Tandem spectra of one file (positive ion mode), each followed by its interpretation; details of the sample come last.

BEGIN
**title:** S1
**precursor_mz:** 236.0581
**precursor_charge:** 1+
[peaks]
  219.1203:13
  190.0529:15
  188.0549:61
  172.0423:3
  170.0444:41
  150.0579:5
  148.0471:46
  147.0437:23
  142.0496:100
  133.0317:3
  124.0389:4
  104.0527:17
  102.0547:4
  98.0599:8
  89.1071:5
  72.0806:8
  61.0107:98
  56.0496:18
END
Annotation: C8H14NO5S+; most likely C8H13NO5S as [M+H]+. No structure assigned. Likely class: Carboxylic acids and derivatives. (p = 1.00). Elutes at 3.3 min.
Peak formulas, by exact mass: 56.0496 C3H6N+ | 61.0107 C2H5S+ | 72.0806 C4H10N+ | 98.0599 C5H8NO+ | 102.0547 C4H8NO2+ | 104.0527 C4H10NS+ | 124.0389 C6H6NO2+ | 142.0496 C6H8NO3+ loss of C2H6O2S | 150.0579 C5H12NO2S+ loss of C3H2O3 | 170.0444 C7H8NO4+ loss of CH6OS | 188.0549 C7H10NO5+ loss of CH4S | 190.0529 C7H12NO3S+ loss of CH2O2
Structure candidates for C8H13NO5S [M+H]+, most likely first: 2-[(2-carboxyacetyl)amino]-4-methylsulfanylbutanoic acid, CSCCC(NC(=O)CC(=O)O)C(=O)O (in silico) 15% | CSCCC(NC(=O)C(=O)CO)C(=O)O (in silico) 3% | something else 82%

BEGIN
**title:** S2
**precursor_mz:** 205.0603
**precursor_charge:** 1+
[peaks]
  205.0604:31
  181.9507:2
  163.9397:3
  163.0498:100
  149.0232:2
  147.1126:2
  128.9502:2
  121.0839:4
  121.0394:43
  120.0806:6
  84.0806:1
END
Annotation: Best formula C10H8N2O3 as [M+H]+; not identified further. Elutes at 2.9 min.
Peak formulas, by exact mass: 121.0394 C6H5N2O+ loss of C4H4O2 | 163.0498 C8H7N2O2+ loss of C2H2O | 205.0604 C10H9N2O3+ (precursor)

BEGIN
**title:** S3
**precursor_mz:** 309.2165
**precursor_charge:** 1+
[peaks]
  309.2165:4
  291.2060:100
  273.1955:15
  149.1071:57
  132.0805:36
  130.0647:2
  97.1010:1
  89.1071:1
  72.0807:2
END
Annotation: C17H29N2O3+; most likely C17H28N2O3 as [M+H]+. No structure assigned. Likely class: Pyridines and derivatives. (p = 0.96). Elutes at 3.6 min.
Peak formulas, by exact mass: 132.0805 C9H10N+ | 149.1071 C9H13N2+ | 273.1955 C17H25N2O+ loss of 2 H2O | 291.2060 C17H27N2O2+ loss of H2O | 309.2165 C17H29N2O3+ (precursor)

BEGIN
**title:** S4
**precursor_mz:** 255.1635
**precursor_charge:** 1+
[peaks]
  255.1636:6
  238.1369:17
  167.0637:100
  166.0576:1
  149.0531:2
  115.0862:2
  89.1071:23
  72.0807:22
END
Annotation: Best formula C12H22N4S as [M+H]+; not identified further. Elutes at 3.0 min.
Peak formulas, by exact mass: 72.0807 C4H10N+ | 89.1071 C4H13N2+ | 167.0637 C8H11N2S+ loss of C4H12N2 | 238.1369 C12H20N3S+ loss of NH3 | 255.1636 C12H23N4S+ (precursor)

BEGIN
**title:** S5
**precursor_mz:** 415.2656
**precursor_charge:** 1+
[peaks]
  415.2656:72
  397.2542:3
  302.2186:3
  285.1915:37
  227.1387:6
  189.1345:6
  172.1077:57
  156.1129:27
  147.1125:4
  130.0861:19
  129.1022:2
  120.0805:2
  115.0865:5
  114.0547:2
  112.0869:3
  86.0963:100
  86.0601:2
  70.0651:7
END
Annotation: C18H35N6O5+; most likely C18H34N6O5 as [M+H]+. No structure assigned. Likely class: Polypeptides. (p = 0.97). Elutes at 4.0 min.
Peak formulas, by exact mass: 70.0651 C4H8N+ | 86.0963 C5H12N+ | 115.0865 C5H11N2O+ | 130.0861 C6H12NO2+ | 147.1125 C6H15N2O2+ | 156.1129 C7H14N3O+ | 172.1077 C7H14N3O2+ | 189.1345 C7H17N4O2+ | 227.1387 C11H19N2O3+ | 285.1915 C13H25N4O3+ | 415.2656 C18H35N6O5+ (precursor)

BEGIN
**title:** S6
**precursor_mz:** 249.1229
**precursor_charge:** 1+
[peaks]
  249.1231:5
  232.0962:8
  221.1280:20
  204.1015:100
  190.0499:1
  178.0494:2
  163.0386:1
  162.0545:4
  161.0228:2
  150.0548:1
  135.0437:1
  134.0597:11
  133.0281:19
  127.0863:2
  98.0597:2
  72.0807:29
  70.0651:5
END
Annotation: Composition C13H17N2O3+; not identified further. (p = 0.98). Elutes at 2.9 min.
Peak formulas, by exact mass: 70.0651 C4H8N+ | 72.0807 C4H10N+ | 133.0281 C8H5O2+ | 134.0597 C8H8NO+ | 162.0545 C9H8NO2+ loss of C4H9NO | 204.1015 C12H14NO2+ loss of CH3NO | 221.1280 C12H17N2O2+ loss of CO | 232.0962 C13H14NO3+ loss of NH3 | 249.1231 C13H17N2O3+ (precursor)
Structure candidates for C13H16N2O3 [M+H]+, most likely first: NCCCCNC(=O)C=CC1=CC(=O)C(=O)C=C1 (in silico) 17% | something else 83%

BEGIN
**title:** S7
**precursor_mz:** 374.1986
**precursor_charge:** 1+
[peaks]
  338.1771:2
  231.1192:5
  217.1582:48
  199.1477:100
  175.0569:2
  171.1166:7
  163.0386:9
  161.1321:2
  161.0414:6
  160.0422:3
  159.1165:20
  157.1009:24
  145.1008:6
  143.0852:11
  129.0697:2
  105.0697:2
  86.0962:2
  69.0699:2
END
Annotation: Composition C18H32NO5S+; not identified further. Likely class: Carboxylic acids and derivatives. (p = 0.94). Elutes at 3.2 min.
Peak formulas, by exact mass: 143.0852 C11H11+ | 145.1008 C11H13+ | 157.1009 C12H13+ | 159.1165 C12H15+ | 161.0414 C10H9S+ | 163.0386 C9H7O3+ | 171.1166 C13H15+ | 199.1477 C15H19+ | 217.1582 C15H21O+ | 231.1192 C15H19S+

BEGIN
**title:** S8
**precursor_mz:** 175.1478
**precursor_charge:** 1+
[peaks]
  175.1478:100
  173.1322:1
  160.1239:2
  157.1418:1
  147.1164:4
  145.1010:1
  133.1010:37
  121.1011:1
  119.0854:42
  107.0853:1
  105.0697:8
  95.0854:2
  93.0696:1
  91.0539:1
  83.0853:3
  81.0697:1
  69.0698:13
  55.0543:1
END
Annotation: Composition C13H19+; not identified further. (p = 1.00). Elutes at 3.7 min.
Peak formulas, by exact mass: 69.0698 C5H9+ | 83.0853 C6H11+ loss of C7H8 | 95.0854 C7H11+ loss of C6H8 | 105.0697 C8H9+ loss of C5H10 | 119.0854 C9H11+ loss of C4H8 | 133.1010 C10H13+ loss of C3H6 | 147.1164 C11H15+ loss of C2H4 | 175.1478 C13H19+ (precursor)

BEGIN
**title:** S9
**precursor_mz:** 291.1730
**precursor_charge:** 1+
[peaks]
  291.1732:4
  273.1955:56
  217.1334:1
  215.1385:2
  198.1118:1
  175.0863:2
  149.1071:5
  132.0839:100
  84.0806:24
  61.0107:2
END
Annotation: C13H27N2O3S+; most likely C13H26N2O3S as [M+H]+. No structure assigned. Likely class: Carboxylic acids and derivatives. (p = 0.99). Elutes at 4.0 min.
Peak formulas, by exact mass: 84.0806 C5H10N+ | 132.0839 C6H14NS+ | 149.1071 C9H13N2+ | 291.1732 C13H27N2O3S+ (precursor)

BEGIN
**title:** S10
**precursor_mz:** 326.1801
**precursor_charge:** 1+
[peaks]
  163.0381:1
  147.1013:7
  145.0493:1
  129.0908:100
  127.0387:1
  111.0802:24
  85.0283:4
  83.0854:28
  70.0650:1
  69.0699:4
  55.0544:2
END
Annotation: C13H28NO8+; most likely C13H24O8 as [M+NH4]+. No structure assigned. Likely class: Fatty Acyls. (p = 0.98). Elutes at 3.6 min.
Peak formulas, by exact mass: 83.0854 C6H11+ | 111.0802 C7H11O+ | 129.0908 C7H13O2+ | 147.1013 C7H15O3+

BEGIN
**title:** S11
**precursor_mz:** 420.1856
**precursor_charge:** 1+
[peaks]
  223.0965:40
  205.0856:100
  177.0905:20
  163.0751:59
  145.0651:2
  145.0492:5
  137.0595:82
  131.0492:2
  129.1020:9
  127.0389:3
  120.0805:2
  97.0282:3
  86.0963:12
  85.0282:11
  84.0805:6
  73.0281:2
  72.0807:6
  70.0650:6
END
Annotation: Composition C18H30NO10+; not identified further. (p = 1.00). Elutes at 4.0 min.
Peak formulas, by exact mass: 85.0282 C4H5O2+ | 137.0595 C8H9O2+ | 145.0492 C6H9O4+ | 163.0751 C10H11O2+ | 177.0905 C11H13O2+ | 205.0856 C12H13O3+ | 223.0965 C12H15O4+

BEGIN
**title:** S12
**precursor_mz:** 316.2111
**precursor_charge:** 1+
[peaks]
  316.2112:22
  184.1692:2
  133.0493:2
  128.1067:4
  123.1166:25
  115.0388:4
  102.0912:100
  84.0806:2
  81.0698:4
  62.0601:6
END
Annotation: C16H30NO5+; most likely C16H29NO5 as [M+H]+. No structure assigned. Likely class: Fatty Acyls. (p = 0.91). Elutes at 3.8 min.
Peak formulas, by exact mass: 62.0601 C2H8NO+ | 102.0912 C5H12NO+ | 123.1166 C9H15+ | 316.2112 C16H30NO5+ (precursor)
Structure candidates for C16H29NO5 [M+H]+, most likely first: COC(=O)CCC(=O)OCCN1C(C)(C)CC(O)CC1(C)C 11% | CC1(C)CC(OC(=O)CCCC(=O)O)CC(C)(C)N1CCO (in silico) 3% | COC(=O)CCC(=O)OC1CC(C)(C)N(CCO)C(C)(C)C1 (in silico) 3% | something else 83%

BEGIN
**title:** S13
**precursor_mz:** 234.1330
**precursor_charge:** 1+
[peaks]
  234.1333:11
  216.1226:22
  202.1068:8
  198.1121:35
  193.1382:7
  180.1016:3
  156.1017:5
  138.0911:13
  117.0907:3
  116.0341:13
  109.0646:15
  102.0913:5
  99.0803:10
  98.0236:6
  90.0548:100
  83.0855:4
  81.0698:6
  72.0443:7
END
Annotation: C10H20NO5+; most likely C10H19NO5 as [M+H]+. No structure assigned. (p = 0.99). Elutes at 3.4 min.
Peak formulas, by exact mass: 72.0443 C3H6NO+ | 81.0698 C6H9+ | 83.0855 C6H11+ | 90.0548 C3H8NO2+ | 98.0236 C4H4NO2+ | 99.0803 C6H11O+ | 102.0913 C5H12NO+ | 109.0646 C7H9O+ | 116.0341 C4H6NO3+ | 138.0911 C8H12NO+ loss of C2H8O4 | 156.1017 C8H14NO2+ loss of C2H6O3 | 198.1121 C10H16NO3+ loss of 2 H2O | 202.1068 C9H16NO4+ loss of CH4O | 216.1226 C10H18NO4+ loss of H2O | 234.1333 C10H20NO5+ (precursor)
Structure candidates for C10H19NO5 [M+H]+, most likely first: CC(O)C(C)(C)C(O)C(=O)NCCC(=O)O 20% | CCC(C)(CO)C(O)C(=O)NCCC(=O)O (in silico) 10% | CC(C)(CCO)C(O)C(=O)NCCC(=O)O 3% | something else 67%

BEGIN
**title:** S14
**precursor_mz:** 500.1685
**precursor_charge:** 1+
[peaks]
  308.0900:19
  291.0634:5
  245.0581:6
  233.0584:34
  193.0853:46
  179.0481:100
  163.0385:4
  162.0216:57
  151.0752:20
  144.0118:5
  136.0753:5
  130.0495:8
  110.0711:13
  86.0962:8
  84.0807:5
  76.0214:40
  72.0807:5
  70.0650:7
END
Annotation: C21H30N3O9S+; most likely C21H29N3O9S as [M+H]+. No structure assigned. Likely class: Carboxylic acids and derivatives. (p = 0.99). Elutes at 3.8 min.
Peak formulas, by exact mass: 70.0650 C4H8N+ | 72.0807 C4H10N+ | 76.0214 C2H6NS+ | 84.0807 C5H10N+ | 86.0962 C5H12N+ | 110.0711 C5H8N3+ | 130.0495 C5H8NO3+ | 136.0753 C8H10NO+ | 144.0118 C5H6NO2S+ | 151.0752 C9H11O2+ | 162.0216 C5H8NO3S+ | 193.0853 C11H13O3+ | 245.0581 C9H13N2O4S+ | 291.0634 C10H15N2O6S+ | 308.0900 C10H18N3O6S+

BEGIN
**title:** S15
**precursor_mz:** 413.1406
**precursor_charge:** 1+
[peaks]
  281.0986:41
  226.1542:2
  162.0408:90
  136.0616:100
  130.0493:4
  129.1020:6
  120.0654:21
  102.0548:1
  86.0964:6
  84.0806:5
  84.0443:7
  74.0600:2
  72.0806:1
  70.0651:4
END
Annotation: [M+H]+ of N6-Threonylcarbamoyladenosine (C15H20N6O8); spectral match. C1(CO)OC(n2cnc3c(NC(=O)NC(C(=O)O)C(C)O)ncnc32)C(O)C1O. Belongs to Nucleosides, nucleotides, and analogues / Purine nucleosides. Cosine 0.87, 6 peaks. Elutes at 3.5 min.
Peak formulas, by exact mass: 74.0600 C3H8NO+ | 102.0548 C4H8NO2+ | 120.0654 C4H10NO3+ (*NC(C(=O)O)C(C)O) | 136.0616 C5H6N5+ protonated adenine | 162.0408 C6H4N5O+ | 281.0986 C10H13N6O4+ (*n1cnc2c(NC(=O)NC(C(=O)O)C(C)O)ncnc21)

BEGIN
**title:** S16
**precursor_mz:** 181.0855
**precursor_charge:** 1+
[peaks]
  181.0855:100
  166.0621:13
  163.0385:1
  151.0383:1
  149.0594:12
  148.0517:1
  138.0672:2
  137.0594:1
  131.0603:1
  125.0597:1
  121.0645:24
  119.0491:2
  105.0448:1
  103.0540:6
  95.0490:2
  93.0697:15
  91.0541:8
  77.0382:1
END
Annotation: Composition C10H13O3+; not identified further. (p = 1.00). Elutes at 3.3 min.
Peak formulas, by exact mass: 91.0541 C7H7+ loss of C3H6O3 | 93.0697 C7H9+ loss of C3H4O3 | 95.0490 C6H7O+ loss of C4H6O2 | 103.0540 C8H7+ loss of C2H6O3 | 119.0491 C8H7O+ loss of C2H6O2 | 121.0645 C8H9O+ loss of C2H4O2 | 125.0597 C7H9O2+ loss of C3H4O | 149.0594 C9H9O2+ loss of CH4O | 151.0383 C8H7O3+ loss of C2H6 | 166.0621 C9H10O3+• | 181.0855 C10H13O3+ (precursor)
Structure candidates for C10H14O4 [M+H-H2O]+, most likely first: 1-(4-hydroxy-3,5-dimethoxyphenyl)ethanol, COc1cc(C(C)O)cc(OC)c1O 18% | 4-(2-hydroxyethyl)-2,6-dimethoxyphenol, COc1cc(CCO)cc(OC)c1O 4% | something else 78%

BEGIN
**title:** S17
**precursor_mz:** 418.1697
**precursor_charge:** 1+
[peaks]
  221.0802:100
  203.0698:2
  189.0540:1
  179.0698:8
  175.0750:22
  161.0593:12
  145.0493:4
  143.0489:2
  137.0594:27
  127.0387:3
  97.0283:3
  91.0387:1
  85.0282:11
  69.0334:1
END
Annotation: C18H28NO10+; most likely C18H24O10 as [M+NH4]+. No structure assigned. (p = 0.99). Elutes at 3.9 min.
Peak formulas, by exact mass: 85.0282 C4H5O2+ | 137.0594 C8H9O2+ | 145.0493 C6H9O4+ | 161.0593 C10H9O2+ | 175.0750 C11H11O2+ | 179.0698 C10H11O3+ | 221.0802 C12H13O4+

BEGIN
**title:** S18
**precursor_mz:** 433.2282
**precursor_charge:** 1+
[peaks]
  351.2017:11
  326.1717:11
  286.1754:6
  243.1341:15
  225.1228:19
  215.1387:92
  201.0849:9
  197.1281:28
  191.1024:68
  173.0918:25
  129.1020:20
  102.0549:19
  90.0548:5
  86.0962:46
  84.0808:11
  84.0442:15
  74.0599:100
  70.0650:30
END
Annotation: C18H33N4O8+; most likely C18H32N4O8 as [M+H]+. No structure assigned. (p = 1.00). Elutes at 3.1 min.
Peak formulas, by exact mass: 70.0650 C4H8N+ | 74.0599 C3H8NO+ | 84.0442 C4H6NO+ | 84.0808 C5H10N+ | 86.0962 C5H12N+ | 90.0548 C3H8NO2+ | 102.0549 C4H8NO2+ | 129.1020 C6H13N2O+ | 173.0918 C7H13N2O3+ | 191.1024 C7H15N2O4+ | 197.1281 C10H17N2O2+ | 215.1387 C10H19N2O3+ | 225.1228 C11H17N2O3+ | 243.1341 C11H19N2O4+ | 286.1754 C13H24N3O4+

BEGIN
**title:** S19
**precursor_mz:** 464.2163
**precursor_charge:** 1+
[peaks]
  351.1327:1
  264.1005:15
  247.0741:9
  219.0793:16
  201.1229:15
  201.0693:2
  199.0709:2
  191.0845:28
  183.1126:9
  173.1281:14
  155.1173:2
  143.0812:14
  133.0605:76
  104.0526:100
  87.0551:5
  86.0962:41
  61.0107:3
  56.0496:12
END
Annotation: C18H34N5O7S+; most likely C18H33N5O7S as [M+H]+. No structure assigned. Likely class: Polypeptides. (p = 1.00). Elutes at 3.2 min.
Peak formulas, by exact mass: 56.0496 C3H6N+ | 86.0962 C5H12N+ | 87.0551 C3H7N2O+ | 104.0526 C4H10NS+ | 133.0605 C4H9N2O3+ | 143.0812 C6H11N2O2+ | 173.1281 C8H17N2O2+ | 183.1126 C9H15N2O2+ | 201.1229 C9H17N2O3+ | 264.1005 C9H18N3O4S+
Structure candidates for C18H33N5O7S [M+H]+, most likely first: CCC(C)C(N)C(=O)NC(CO)C(=O)NC(CCSC)C(=O)NC(CC(N)=O)C(=O)O (in silico) 13% | something else 87%

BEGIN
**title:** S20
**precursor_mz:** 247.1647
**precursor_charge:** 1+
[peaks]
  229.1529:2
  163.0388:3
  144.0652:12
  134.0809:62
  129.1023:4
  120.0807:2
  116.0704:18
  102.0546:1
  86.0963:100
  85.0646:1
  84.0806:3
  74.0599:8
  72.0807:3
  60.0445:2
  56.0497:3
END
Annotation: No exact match. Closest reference: Leu-Glu, CC(C)CC(N)C(=O)NC(CCC(=O)O)C(=O)O ([M+H]+ 261.1445), shifted by -13.9793 (+H2 -O). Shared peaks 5, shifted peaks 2. Formula C11H22N2O4, [M+H]+. Likely change: a carbonyl reduced to CH2. The scaffold is a hypothesis. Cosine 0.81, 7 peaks. Elutes at 3.1 min.
Peak formulas, by exact mass: 60.0445 C2H6NO+ | 72.0807 C4H10N+ | 84.0806 C5H10N+ | 86.0963 C5H12N+ | 102.0546 C4H8NO2+ | 116.0704 C5H10NO2+ | 129.1023 C6H13N2O+ | 134.0809 C5H12NO3+

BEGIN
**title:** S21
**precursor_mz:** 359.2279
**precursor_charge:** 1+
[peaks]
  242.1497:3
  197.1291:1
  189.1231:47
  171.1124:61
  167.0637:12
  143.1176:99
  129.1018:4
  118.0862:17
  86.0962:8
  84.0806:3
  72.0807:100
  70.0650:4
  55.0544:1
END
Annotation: C16H31N4O5+; most likely C16H30N4O5 as [M+H]+. No structure assigned. (p = 0.99). Elutes at 3.4 min.
Peak formulas, by exact mass: 72.0807 C4H10N+ | 86.0962 C5H12N+ | 118.0862 C5H12NO2+ | 129.1018 C6H13N2O+ | 143.1176 C7H15N2O+ | 171.1124 C8H15N2O2+ | 189.1231 C8H17N2O3+

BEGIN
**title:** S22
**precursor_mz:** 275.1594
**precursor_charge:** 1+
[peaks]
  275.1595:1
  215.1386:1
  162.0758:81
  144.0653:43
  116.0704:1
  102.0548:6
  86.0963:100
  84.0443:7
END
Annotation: C12H23N2O5+; most likely C12H22N2O5 as [M+H]+. No structure assigned. Likely class: Carboxylic acids and derivatives. (p = 1.00). Elutes at 3.4 min.
Peak formulas, by exact mass: 84.0443 C4H6NO+ | 86.0963 C5H12N+ | 102.0548 C4H8NO2+ | 144.0653 C6H10NO3+ | 162.0758 C6H12NO4+ | 275.1595 C12H23N2O5+ (precursor)
Structure candidates for C12H22N2O5 [M+H]+, most likely first: COC(=O)C(CCC(=O)O)NC(=O)C(N)CC(C)C (in silico) 11% | something else 89%

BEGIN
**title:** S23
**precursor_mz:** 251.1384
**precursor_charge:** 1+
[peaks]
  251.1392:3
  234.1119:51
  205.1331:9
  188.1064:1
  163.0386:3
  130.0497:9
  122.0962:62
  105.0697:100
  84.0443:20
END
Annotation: C13H19N2O3+; most likely C13H18N2O3 as [M+H]+. No structure assigned. Likely class: Carboxylic acids and derivatives. (p = 0.99). Elutes at 4.1 min.
Peak formulas, by exact mass: 84.0443 C4H6NO+ | 105.0697 C8H9+ | 122.0962 C8H12N+ | 130.0497 C5H8NO3+ | 205.1331 C12H17N2O+ loss of CH2O2 | 234.1119 C13H16NO3+ loss of NH3 | 251.1392 C13H19N2O3+ (precursor)
Structure candidates for C13H18N2O3 [M+H]+, most likely first: 2-amino-5-oxo-5-(2-phenylethylamino)pentanoic acid, NC(CCC(=O)NCCc1ccccc1)C(=O)O (in silico) 23% | something else 77%

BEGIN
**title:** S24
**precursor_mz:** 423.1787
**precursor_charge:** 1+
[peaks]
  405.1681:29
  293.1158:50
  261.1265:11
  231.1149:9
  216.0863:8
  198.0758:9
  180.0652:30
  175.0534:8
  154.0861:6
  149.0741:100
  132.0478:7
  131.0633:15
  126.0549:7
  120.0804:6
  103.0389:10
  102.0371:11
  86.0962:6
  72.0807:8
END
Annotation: C17H31N2O8S+; most likely C17H30N2O8S as [M+H]+. No structure assigned. (p = 0.98). Elutes at 4.0 min.
Peak formulas, by exact mass: 72.0807 C4H10N+ | 86.0962 C5H12N+ | 102.0371 C4H8NS+ | 103.0389 C4H7O3+ | 120.0804 C8H10N+ | 126.0549 C6H8NO2+ | 131.0633 C5H11N2S+ | 132.0478 C5H10NOS+ | 149.0741 C5H13N2OS+ | 154.0861 C8H12NO2+ | 180.0652 C9H10NO3+ | 198.0758 C9H12NO4+ | 216.0863 C9H14NO5+ | 231.1149 C10H19N2O2S+ | 261.1265 C11H21N2O3S+ | 293.1158 C11H21N2O5S+ | 405.1681 C17H29N2O7S+ loss of H2O
Structure candidates for C17H30N2O8S [M+H]+, most likely first: CC(C)(CO)C(O)C(=O)NCCC(=O)NCCSC(=O)CC(O)CCC(=O)O 11% | CC(O)(CC(=O)O)CC(=O)SCCNC(=O)CCNC(=O)C(O)C(C)(C)CO (in silico) 5% | something else 84%

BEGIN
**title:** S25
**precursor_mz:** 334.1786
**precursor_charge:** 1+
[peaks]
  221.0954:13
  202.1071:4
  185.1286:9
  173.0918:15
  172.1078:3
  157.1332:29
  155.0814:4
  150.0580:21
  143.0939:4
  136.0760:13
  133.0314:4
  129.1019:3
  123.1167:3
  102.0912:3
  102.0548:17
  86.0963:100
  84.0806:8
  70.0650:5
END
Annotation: C14H28N3O4S+; most likely C14H27N3O4S as [M+H]+. No structure assigned. Likely class: Polypeptides. (p = 0.94). Elutes at 3.8 min.
Peak formulas, by exact mass: 70.0650 C4H8N+ | 84.0806 C5H10N+ | 86.0963 C5H12N+ | 102.0548 C4H8NO2+ | 136.0760 C8H10NO+ | 150.0580 C5H12NO2S+ | 157.1332 C8H17N2O+ | 173.0918 C7H13N2O3+ | 185.1286 C9H17N2O2+ | 202.1071 C9H16NO4+ | 221.0954 C8H17N2O3S+
Structure candidates for C14H27N3O4S [M+H]+, most likely first: Ile-Ala-Met, CCC(C)C(N)C(=O)NC(C)C(=O)NC(CCSC)C(=O)O 50% | something else 50%

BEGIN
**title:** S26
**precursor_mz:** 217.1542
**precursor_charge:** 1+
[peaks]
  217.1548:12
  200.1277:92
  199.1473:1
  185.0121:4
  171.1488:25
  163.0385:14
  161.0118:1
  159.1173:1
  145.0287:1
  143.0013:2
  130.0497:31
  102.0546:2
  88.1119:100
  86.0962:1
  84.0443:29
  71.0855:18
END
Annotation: C10H21N2O3+; most likely C10H20N2O3 as [M+H]+. No structure assigned. Likely class: Carboxylic acids and derivatives. (p = 1.00). Elutes at 3.6 min.
Peak formulas, by exact mass: 71.0855 C5H11+ | 84.0443 C4H6NO+ | 88.1119 C5H14N+ | 130.0497 C5H8NO3+ loss of C5H13N | 171.1488 C9H19N2O+ loss of CH2O2 | 200.1277 C10H18NO3+ loss of NH3 | 217.1548 C10H21N2O3+ (precursor)
Structure candidates for C10H20N2O3 [M+H]+, most likely first: 2-amino-5-oxo-5-(pentylamino)pentanoic acid, CCCCCNC(=O)CCC(N)C(=O)O 17% | CC(C)CCNC(=O)CCC(N)C(=O)O (in silico) 8% | 2-amino-5-(2-methylbutylamino)-5-oxopentanoic acid, CCC(C)CNC(=O)CCC(N)C(=O)O (in silico) 5% | something else 70%

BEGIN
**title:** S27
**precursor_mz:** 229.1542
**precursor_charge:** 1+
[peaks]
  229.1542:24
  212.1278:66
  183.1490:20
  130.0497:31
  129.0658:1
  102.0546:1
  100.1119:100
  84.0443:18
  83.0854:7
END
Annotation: C11H21N2O3+; most likely C11H20N2O3 as [M+H]+. No structure assigned. Likely class: Carboxylic acids and derivatives. (p = 0.99). Elutes at 3.7 min.
Peak formulas, by exact mass: 83.0854 C6H11+ | 84.0443 C4H6NO+ | 100.1119 C6H14N+ | 130.0497 C5H8NO3+ loss of C6H13N | 183.1490 C10H19N2O+ loss of CH2O2 | 212.1278 C11H18NO3+ loss of NH3 | 229.1542 C11H21N2O3+ (precursor)
Structure candidates for C11H20N2O3 [M+H]+, most likely first: 2-amino-5-(cyclohexylamino)-5-oxopentanoic acid, NC(CCC(=O)NC1CCCCC1)C(=O)O 49% | something else 51%

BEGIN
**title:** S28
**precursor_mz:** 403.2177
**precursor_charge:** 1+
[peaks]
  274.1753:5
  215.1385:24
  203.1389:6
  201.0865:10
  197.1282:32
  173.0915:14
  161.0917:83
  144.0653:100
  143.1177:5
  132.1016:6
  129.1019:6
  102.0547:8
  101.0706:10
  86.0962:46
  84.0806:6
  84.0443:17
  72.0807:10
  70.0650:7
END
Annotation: C17H31N4O7+; most likely C17H30N4O7 as [M+H]+. No structure assigned. (p = 1.00). Elutes at 3.4 min.
Peak formulas, by exact mass: 70.0650 C4H8N+ | 72.0807 C4H10N+ | 84.0443 C4H6NO+ | 84.0806 C5H10N+ | 86.0962 C5H12N+ | 101.0706 C4H9N2O+ | 102.0547 C4H8NO2+ | 129.1019 C6H13N2O+ | 132.1016 C6H14NO2+ | 143.1177 C7H15N2O+ | 144.0653 C6H10NO3+ | 161.0917 C6H13N2O3+ | 173.0915 C7H13N2O3+ | 197.1282 C10H17N2O2+ | 201.0865 C8H13N2O4+ | 203.1389 C9H19N2O3+ | 215.1385 C10H19N2O3+ | 274.1753 C12H24N3O4+

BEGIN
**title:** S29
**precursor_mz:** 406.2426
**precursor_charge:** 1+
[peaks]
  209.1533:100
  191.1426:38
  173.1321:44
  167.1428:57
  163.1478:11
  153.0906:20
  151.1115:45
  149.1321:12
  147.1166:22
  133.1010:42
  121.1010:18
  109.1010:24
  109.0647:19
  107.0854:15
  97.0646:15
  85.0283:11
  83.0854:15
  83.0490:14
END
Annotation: Composition C19H36NO8+; not identified further. Likely class: Prenol lipids. (p = 1.00). Elutes at 4.1 min.
Peak formulas, by exact mass: 83.0490 C5H7O+ | 83.0854 C6H11+ | 85.0283 C4H5O2+ | 97.0646 C6H9O+ | 107.0854 C8H11+ | 109.0647 C7H9O+ | 109.1010 C8H13+ | 121.1010 C9H13+ | 133.1010 C10H13+ | 147.1166 C11H15+ | 149.1321 C11H17+ | 151.1115 C10H15O+ | 153.0906 C9H13O2+ | 163.1478 C12H19+ | 167.1428 C11H19O+ | 173.1321 C13H17+ | 191.1426 C13H19O+ | 209.1533 C13H21O2+

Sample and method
Source: Nicotiana benthamiana
Instrument: Q Exactive
Preparation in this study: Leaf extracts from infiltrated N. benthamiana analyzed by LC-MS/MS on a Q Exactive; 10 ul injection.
Genotype: expressing PmSPS1 and PmSPS2
Material: leaf
Treatment: cinnamic acid-d6 injection
Project: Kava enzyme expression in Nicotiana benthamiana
